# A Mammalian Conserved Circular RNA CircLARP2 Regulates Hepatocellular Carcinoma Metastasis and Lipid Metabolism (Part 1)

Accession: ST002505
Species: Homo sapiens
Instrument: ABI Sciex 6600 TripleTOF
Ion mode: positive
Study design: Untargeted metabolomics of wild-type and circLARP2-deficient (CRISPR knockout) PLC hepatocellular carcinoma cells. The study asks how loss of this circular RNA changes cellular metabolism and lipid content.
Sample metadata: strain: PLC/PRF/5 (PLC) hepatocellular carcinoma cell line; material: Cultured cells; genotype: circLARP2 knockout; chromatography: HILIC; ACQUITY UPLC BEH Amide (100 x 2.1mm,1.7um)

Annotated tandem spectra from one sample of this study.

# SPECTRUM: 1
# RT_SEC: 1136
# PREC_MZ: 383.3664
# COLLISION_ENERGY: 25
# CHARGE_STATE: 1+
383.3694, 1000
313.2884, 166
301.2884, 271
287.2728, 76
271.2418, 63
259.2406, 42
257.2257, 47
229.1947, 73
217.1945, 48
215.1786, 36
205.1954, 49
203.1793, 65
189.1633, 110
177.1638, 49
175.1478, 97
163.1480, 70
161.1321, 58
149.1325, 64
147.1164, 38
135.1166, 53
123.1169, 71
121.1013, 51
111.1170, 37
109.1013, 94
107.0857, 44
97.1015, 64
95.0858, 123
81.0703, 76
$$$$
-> Composition C28H47+; not identified further. Estimated probability 0.95.
Peak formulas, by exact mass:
- 81.0703: C6H9+
- 95.0858: C7H11+
- 97.1015: C7H13+
- 107.0857: C8H11+
- 109.1013: C8H13+
- 111.1170: C8H15+
- 121.1013: C9H13+
- 123.1169: C9H15+
- 135.1166: C10H15+
- 147.1164: C11H15+
- 149.1325: C11H17+
- 161.1321: C12H17+
- 163.1480: C12H19+
- 175.1478: C13H19+
- 177.1638: C13H21+
- 189.1633: C14H21+
- 203.1793: C15H23+
- 205.1954: C15H25+
- 217.1945: C16H25+
- 229.1947: C17H25+
- 257.2257: C19H29+
- 271.2418: C20H31+
- 287.2728: C21H35+ (loss of C7H12)
- 301.2884: C22H37+ (loss of C6H10)
- 313.2884: C23H37+ (loss of C5H10)
- 383.3694: C28H47+ precursor

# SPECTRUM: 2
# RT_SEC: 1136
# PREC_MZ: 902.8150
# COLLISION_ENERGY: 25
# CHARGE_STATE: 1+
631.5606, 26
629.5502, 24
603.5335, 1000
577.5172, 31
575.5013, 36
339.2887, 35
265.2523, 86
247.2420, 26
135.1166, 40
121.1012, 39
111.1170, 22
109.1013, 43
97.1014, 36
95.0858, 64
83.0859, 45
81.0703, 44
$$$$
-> Level 3: TG 54:3 | C57H104O6 | [M+NH4]+.
Peak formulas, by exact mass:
- 81.0703: C6H9+
- 83.0859: C6H11+
- 95.0858: C7H11+
- 109.1013: C8H13+
- 265.2523: C18H33O+
- 603.5335: C39H71O4+

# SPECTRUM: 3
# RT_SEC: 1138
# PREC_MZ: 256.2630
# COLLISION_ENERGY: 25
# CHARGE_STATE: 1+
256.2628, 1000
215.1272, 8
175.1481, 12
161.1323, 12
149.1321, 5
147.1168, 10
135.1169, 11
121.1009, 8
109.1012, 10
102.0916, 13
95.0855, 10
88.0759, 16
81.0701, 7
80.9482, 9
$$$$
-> Composition C16H34NO+; not identified further. Possibly formed in the source. Estimated probability 0.99.
Peak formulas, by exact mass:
- 81.0701: C6H9+
- 88.0759: C4H10NO+
- 95.0855: C7H11+
- 102.0916: C5H12NO+
- 109.1012: C8H13+
- 121.1009: C9H13+
- 135.1169: C10H15+
- 256.2628: C16H34NO+ precursor

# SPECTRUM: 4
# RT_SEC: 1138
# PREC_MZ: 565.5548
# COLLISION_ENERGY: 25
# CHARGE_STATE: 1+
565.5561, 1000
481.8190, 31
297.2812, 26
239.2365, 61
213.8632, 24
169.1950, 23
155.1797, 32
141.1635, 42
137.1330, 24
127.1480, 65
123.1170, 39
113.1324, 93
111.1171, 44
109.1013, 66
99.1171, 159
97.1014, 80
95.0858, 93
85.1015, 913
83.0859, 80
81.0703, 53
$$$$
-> Formula only (level 4): ion C37H73O3+; adduct uncertain.
Peak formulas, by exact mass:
- 81.0703: C6H9+
- 83.0859: C6H11+
- 85.1015: C6H13+
- 95.0858: C7H11+
- 97.1014: C7H13+
- 99.1171: C7H15+
- 109.1013: C8H13+
- 111.1171: C8H15+
- 113.1324: C8H17+
- 123.1170: C9H15+
- 127.1480: C9H19+
- 141.1635: C10H21+
- 239.2365: C16H31O+
- 565.5561: C37H73O3+ precursor

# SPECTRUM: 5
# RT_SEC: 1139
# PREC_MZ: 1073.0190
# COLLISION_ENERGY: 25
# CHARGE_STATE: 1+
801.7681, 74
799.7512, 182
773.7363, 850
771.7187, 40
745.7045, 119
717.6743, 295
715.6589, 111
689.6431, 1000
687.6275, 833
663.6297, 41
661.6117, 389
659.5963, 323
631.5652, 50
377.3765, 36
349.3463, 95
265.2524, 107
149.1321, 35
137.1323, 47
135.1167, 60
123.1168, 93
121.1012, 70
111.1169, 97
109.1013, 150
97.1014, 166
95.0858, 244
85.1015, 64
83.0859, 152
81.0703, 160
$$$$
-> Tentative composition C69H134NO6+.
Peak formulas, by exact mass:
- 81.0703: C6H9+
- 83.0859: C6H11+
- 85.1015: C6H13+
- 95.0858: C7H11+
- 97.1014: C7H13+
- 109.1013: C8H13+
- 111.1169: C8H15+
- 121.1012: C9H13+
- 123.1168: C9H15+
- 135.1167: C10H15+
- 137.1323: C10H17+
- 265.2524: C18H33O+
- 349.3463: C24H45O+
- 631.5652: C41H75O4+
- 659.5963: C43H79O4+
- 661.6117: C43H81O4+
- 663.6297: C43H83O4+
- 687.6275: C45H83O4+
- 689.6431: C45H85O4+
- 715.6589: C47H87O4+
- 717.6743: C47H89O4+
- 773.7363: C51H97O4+
- 801.7681: C53H101O4+

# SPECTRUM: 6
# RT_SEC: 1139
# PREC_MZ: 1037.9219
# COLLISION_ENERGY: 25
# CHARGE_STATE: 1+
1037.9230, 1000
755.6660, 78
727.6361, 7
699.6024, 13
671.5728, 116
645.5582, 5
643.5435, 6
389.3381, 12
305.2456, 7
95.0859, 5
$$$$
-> No confident match or formula.

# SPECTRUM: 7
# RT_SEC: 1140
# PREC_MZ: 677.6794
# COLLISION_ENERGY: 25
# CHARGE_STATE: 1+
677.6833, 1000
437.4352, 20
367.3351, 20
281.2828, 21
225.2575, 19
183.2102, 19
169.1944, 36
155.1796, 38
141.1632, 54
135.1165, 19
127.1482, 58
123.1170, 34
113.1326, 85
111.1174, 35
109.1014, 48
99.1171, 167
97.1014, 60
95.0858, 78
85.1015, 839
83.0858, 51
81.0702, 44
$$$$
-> Precursor ion composition C45H89O3+; no structure assigned.
Peak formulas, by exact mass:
- 81.0702: C6H9+
- 83.0858: C6H11+
- 85.1015: C6H13+
- 95.0858: C7H11+
- 97.1014: C7H13+
- 99.1171: C7H15+
- 109.1014: C8H13+
- 111.1174: C8H15+
- 113.1326: C8H17+
- 123.1170: C9H15+
- 127.1482: C9H19+
- 141.1632: C10H21+
- 155.1796: C11H23+
- 169.1944: C12H25+
- 677.6833: C45H89O3+ precursor

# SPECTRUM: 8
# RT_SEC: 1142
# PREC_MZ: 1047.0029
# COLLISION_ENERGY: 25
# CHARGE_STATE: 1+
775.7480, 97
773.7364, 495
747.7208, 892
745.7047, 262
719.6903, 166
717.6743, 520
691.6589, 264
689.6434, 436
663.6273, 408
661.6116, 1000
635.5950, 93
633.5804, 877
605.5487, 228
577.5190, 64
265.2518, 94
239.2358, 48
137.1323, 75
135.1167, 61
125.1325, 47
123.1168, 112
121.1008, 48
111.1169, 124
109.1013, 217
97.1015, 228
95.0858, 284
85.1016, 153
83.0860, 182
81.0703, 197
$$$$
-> Tentative composition C67H132NO6+.
Peak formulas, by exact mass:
- 81.0703: C6H9+
- 83.0860: C6H11+
- 85.1016: C6H13+
- 95.0858: C7H11+
- 97.1015: C7H13+
- 109.1013: C8H13+
- 111.1169: C8H15+
- 121.1008: C9H13+
- 123.1168: C9H15+
- 125.1325: C9H17+
- 135.1167: C10H15+
- 137.1323: C10H17+
- 577.5190: C37H69O4+
- 633.5804: C41H77O4+
- 661.6116: C43H81O4+
- 663.6273: C43H83O4+
- 689.6434: C45H85O4+
- 691.6589: C45H87O4+
- 717.6743: C47H89O4+
- 719.6903: C47H91O4+
- 747.7208: C49H95O4+
- 773.7364: C51H97O4+
